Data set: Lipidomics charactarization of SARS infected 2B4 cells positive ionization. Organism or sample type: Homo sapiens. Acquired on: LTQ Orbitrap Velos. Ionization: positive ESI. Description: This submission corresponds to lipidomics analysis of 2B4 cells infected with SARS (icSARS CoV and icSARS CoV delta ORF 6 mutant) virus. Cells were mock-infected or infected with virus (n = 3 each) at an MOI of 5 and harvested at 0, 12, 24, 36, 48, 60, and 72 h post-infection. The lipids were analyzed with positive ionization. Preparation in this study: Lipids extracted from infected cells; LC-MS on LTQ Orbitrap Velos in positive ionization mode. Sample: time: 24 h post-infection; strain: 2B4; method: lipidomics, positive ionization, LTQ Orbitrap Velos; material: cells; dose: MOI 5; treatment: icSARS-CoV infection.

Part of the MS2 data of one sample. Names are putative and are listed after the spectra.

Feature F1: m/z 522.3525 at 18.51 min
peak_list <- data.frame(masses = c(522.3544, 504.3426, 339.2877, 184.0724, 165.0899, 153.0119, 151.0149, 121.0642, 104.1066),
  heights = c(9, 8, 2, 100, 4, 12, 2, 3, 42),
  label = c("C26H53NO7P+ precursor", "C26H51NO6P+ loss of H2O", NA, "C5H15NO4P+", NA, NA, NA, NA, "C5H14NO+"))
Feature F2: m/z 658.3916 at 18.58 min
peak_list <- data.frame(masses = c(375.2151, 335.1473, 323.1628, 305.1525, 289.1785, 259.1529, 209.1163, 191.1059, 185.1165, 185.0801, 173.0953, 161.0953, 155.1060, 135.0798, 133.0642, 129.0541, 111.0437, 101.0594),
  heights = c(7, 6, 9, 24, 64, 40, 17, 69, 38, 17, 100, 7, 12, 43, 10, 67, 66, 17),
  label = c("C22H31O5+", "C18H23O6+", "C21H23O3+", "C21H21O2+", "C18H25O3+", "C13H23O5+", "C12H17O3+", "C12H15O2+", "C10H17O3+", "C9H13O4+", "C12H13O+", "C11H13O+", "C9H15O2+", "C9H11O+", "C9H9O+", "C6H9O3+", "C6H7O2+", "C5H9O2+"))
Feature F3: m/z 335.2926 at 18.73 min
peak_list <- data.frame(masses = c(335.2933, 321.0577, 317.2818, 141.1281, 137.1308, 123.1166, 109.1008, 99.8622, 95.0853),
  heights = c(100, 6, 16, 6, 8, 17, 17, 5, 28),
  label = c("C22H39O2+ precursor", NA, "C22H37O+ loss of H2O", NA, NA, "C9H15+", "C8H13+", NA, "C7H11+"))
Feature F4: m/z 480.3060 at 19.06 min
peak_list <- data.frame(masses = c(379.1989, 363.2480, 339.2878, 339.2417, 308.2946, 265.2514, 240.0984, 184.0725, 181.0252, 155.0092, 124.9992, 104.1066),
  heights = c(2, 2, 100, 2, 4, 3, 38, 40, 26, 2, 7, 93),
  label = c(NA, NA, "C21H39O3+", NA, NA, NA, "C8H19NO5P+", "C5H15NO4P+", "C5H10O5P+", NA, "C2H6O4P+", "C5H14NO+"))
Feature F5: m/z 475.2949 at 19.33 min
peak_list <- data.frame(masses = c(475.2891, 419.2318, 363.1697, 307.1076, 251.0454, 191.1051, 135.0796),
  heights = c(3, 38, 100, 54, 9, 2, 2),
  label = c(NA, "C24H36O4P+ loss of C4H8", "C20H28O4P+", "C16H20O4P+", "C12H12O4P+", NA, NA))
Feature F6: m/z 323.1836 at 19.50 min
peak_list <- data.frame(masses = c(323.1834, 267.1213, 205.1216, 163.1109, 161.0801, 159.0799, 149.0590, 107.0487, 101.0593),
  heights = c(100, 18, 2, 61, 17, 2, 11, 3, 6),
  label = c("C18H27O5+ precursor", "C14H19O5+ loss of C4H8", NA, "C11H15O+", "C7H13O4+", NA, "C9H9O2+", "C7H7O+", "C5H9O2+"))
Feature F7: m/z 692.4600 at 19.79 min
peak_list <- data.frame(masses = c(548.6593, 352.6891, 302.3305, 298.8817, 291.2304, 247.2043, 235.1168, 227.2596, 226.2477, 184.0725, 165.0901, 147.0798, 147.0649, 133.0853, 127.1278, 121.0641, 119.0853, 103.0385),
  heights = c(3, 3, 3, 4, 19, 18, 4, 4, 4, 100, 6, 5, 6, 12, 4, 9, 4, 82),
  label = c(NA, NA, NA, NA, "C19H31O2+", "C17H27O+", NA, NA, NA, "C5H15NO4P+", "C10H13O2+", "C10H11O+", "C6H11O4+", NA, NA, "C8H9O+", NA, "C4H7O3+"))
Feature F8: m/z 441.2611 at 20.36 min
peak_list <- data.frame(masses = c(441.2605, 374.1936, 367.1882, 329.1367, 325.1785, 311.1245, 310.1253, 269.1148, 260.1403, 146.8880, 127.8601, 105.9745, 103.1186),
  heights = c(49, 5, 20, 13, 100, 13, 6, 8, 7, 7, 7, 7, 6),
  label = c("C27H37O5+ precursor", NA, "C23H27O4+ loss of C4H10O", "C19H21O5+", "C21H25O3+", NA, NA, NA, NA, NA, NA, NA, NA))
Feature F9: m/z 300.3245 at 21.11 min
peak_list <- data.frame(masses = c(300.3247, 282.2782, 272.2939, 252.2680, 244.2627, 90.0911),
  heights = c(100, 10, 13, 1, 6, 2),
  label = c("C19H42NO+ precursor", NA, "C17H38NO+ loss of C2H4", NA, "C15H34NO+ loss of C4H8", "C4H12NO+"))
Feature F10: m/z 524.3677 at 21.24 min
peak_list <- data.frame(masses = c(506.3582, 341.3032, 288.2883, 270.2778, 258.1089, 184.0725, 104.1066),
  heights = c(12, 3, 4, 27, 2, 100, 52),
  label = c("C26H53NO6P+ loss of H2O", NA, NA, "C17H36NO+", NA, "C5H15NO4P+", "C5H14NO+"))
Feature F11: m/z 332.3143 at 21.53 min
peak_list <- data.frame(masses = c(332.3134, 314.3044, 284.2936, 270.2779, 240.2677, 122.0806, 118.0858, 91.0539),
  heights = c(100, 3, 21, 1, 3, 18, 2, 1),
  label = c("C19H42NO3+ precursor", "C19H40NO2+ loss of H2O", "C18H38NO+ loss of CH4O2", NA, "C16H34N+ loss of C3H8O3", "C4H12NO3+", "C5H12NO2+", "C7H7+"))
Feature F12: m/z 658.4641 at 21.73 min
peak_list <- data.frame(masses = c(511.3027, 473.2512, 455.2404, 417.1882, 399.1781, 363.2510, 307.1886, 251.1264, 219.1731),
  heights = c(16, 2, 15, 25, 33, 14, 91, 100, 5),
  label = c(NA, NA, NA, "C23H29O7+", NA, "C22H35O4+", "C18H27O4+", "C14H19O4+", "C15H23O+"))
Feature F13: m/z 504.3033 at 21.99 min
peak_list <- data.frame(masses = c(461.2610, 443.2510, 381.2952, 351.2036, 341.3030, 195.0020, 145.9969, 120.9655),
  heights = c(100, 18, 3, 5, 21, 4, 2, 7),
  label = c("C21H43NaO7P+ loss of C2H5N", "C21H41NaO6P+ loss of C2H7NO", "C21H42NaO4+", NA, "C21H41O3+", "C3H9NaO6P+", "C2H6NNaO3P+", NA))
Feature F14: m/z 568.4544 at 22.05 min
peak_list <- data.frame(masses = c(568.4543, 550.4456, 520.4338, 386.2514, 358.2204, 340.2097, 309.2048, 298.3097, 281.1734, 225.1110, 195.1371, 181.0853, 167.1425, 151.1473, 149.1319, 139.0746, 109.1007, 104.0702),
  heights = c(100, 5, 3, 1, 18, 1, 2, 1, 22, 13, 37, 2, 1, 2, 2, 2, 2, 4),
  label = c("C33H62NO6+ precursor", "C33H60NO5+ loss of H2O", "C32H58NO4+ loss of CH4O2", NA, "C18H32NO6+", NA, "C18H29O4+", NA, "C16H25O4+", "C12H17O4+", "C12H19O2+", "C10H13O3+", NA, "C11H19+", "C11H17+", "C8H11O2+", "C8H13+", "C4H10NO2+"))
Feature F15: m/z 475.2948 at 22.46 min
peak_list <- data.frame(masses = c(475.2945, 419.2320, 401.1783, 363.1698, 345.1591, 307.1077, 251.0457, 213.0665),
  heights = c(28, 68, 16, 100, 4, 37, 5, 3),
  label = c("C28H44O4P+ precursor", "C24H36O4P+ loss of C4H8", NA, "C20H28O4P+", NA, "C16H20O4P+", "C12H12O4P+", NA))
Feature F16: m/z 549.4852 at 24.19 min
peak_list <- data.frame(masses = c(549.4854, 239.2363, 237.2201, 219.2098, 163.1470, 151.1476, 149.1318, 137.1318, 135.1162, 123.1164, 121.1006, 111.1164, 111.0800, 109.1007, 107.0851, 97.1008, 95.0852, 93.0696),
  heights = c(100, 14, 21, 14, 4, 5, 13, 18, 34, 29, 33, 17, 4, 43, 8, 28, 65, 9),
  label = c("C35H65O4+ precursor", "C16H31O+", "C16H29O+", "C16H27+", "C12H19+", "C11H19+", "C11H17+", "C10H17+", "C10H15+", "C9H15+", "C9H13+", "C8H15+", "C7H11O+", "C8H13+", "C8H11+", "C7H13+", "C7H11+", "C7H9+"))
Feature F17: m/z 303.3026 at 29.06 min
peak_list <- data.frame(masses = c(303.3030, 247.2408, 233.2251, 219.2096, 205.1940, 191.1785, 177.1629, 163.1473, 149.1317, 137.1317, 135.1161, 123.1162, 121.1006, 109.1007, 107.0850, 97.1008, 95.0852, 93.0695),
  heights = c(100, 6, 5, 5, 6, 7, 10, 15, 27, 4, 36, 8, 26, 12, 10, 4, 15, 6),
  label = c("C22H39+ precursor", "C18H31+ loss of C4H8", "C17H29+ loss of C5H10", "C16H27+ loss of C6H12", "C15H25+ loss of C7H14", "C14H23+", "C13H21+", "C12H19+", "C11H17+", "C10H17+", "C10H15+", "C9H15+", "C9H13+", "C8H13+", "C8H11+", "C7H13+", "C7H11+", "C7H9+"))
Feature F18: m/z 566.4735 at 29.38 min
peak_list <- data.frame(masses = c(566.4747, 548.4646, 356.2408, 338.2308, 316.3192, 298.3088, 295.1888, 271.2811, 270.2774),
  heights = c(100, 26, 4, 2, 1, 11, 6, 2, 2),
  label = c("C34H64NO5+ precursor", "C34H62NO4+ loss of H2O", "C19H34NO5+", "C19H32NO4+", NA, "C19H40NO+", "C17H27O4+", NA, "C17H36NO+"))
Feature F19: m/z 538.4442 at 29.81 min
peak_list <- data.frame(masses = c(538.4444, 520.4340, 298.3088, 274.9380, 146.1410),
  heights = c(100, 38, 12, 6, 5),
  label = c("C32H60NO5+ precursor", "C32H58NO4+ loss of H2O", "C19H40NO+", NA, NA))
Feature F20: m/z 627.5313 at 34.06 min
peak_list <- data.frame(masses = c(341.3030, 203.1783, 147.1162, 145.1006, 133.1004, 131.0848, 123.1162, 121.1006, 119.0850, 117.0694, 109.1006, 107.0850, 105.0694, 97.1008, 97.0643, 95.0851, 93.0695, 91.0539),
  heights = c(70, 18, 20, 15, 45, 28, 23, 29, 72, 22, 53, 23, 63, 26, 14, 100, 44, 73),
  label = c("C21H41O3+", "C15H23+", "C11H15+", "C11H13+", "C10H13+", "C10H11+", "C9H15+", "C9H13+", "C9H11+", "C9H9+", "C8H13+", "C8H11+", "C8H9+", "C7H13+", "C6H9O+", "C7H11+", "C7H9+", "C7H7+"))

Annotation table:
F1 (522.3525): lysophosphatidylcholine; LPC 18:1; C26H52NO7P; [M+H]+.
F2 (658.3916): C37H56NO9+; most likely C37H52O9 as [M+NH4]+. No structure assigned. Class: Benzene and substituted derivatives.
F3 (335.2926): The ion is C22H39O2+. Class: Fatty Acyls. Estimated probability 1.00.
F4 (480.3060): The ion is C23H47NO7P+. Class: Glycerophospholipids. Estimated probability 1.00.
F5 (475.2949): C28H44O4P+; most likely C28H43O4P as [M+H]+. No structure assigned. Class: Organic phosphoric acids and derivatives. Estimated probability 0.99.
Structure candidates for C28H43O4P [M+H]+, most likely first: bis(2,4-ditert-butylphenyl) hydrogen phosphate, CC(C)(C)c1ccc(OP(=O)(O)Oc2ccc(C(C)(C)C)cc2C(C)(C)C)c(C(C)(C)C)c1 (0.36) | none of these (0.64)
F6 (323.1836): Tentative composition C18H27O5+.
Structure candidates for C18H26O5 [M+H]+, most likely first: CC(C)(C)c1cc(CCC(=O)OCC2(CO)COC2)ccc1O (in silico) (0.14) | none of these (0.86)
F7 (692.4600): The ion is best explained as C39H67NO7P+.
F8 (441.2611): The ion is C27H37O5+. Estimated probability 0.98.
F9 (300.3245): The ion is C19H42NO+.
F10 (524.3677): Fragments are those of a lysophosphatidylcholine. Mass fits LPC 18:0, C26H54NO7P, as [M+H]+.
F11 (332.3143): Tentative composition C19H42NO3+.
F12 (658.4641): C39H64NO7+; most likely C39H60O7 as [M+NH4]+. No structure assigned. Class: Benzene and substituted derivatives. Estimated probability 0.92.
Structure candidates for C39H60O7 [M+NH4]+, most likely first: CC(CO)(COC(=O)CCc1cc(C(C)(C)C)c(O)c(C(C)(C)C)c1)COC(=O)CCc1cc(C(C)(C)C)c(O)c(C(C)(C)C)c1 (in silico) (0.16) | none of these (0.84)
F13 (504.3033): [M+Na]+ of LPE 18:0, C23H48NO7P; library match, given at the level the spectrum supports. Compound class: lysophosphatidylethanolamine.
F14 (568.4544): Tentative composition C33H62NO6+. Estimated probability 0.54.
F15 (475.2948): C28H44O4P+; most likely C28H43O4P as [M+H]+. No structure assigned. Class: Organic phosphoric acids and derivatives. Estimated probability 0.97.
Structure candidates for C28H43O4P [M+H]+, most likely first: bis(2,4-ditert-butylphenyl) hydrogen phosphate, CC(C)(C)c1ccc(OP(=O)(O)Oc2ccc(C(C)(C)C)cc2C(C)(C)C)c(C(C)(C)C)c1 (0.35) | none of these (0.65)
F16 (549.4852): The ion is C35H65O4+. Class: Glycerolipids.
F17 (303.3026): The ion is C22H39+. Estimated probability 1.00.
Structure candidates for C22H38 [M+H]+, most likely first: CCC=CCC=CCC=CCC=CCCCCCCCCC (in silico) (0.11) | none of these (0.89)
F18 (566.4735): C34H64NO5+ fits the precursor and fragments; [M+H]+ of C34H63NO5. Structure not assigned.
F19 (538.4442): The ion is C32H60NO5+. Estimated probability 0.91.
F20 (627.5313): C41H71O4+; most likely C41H72O5 as [M+H-H2O]+. No structure assigned. Class: Glycerolipids.
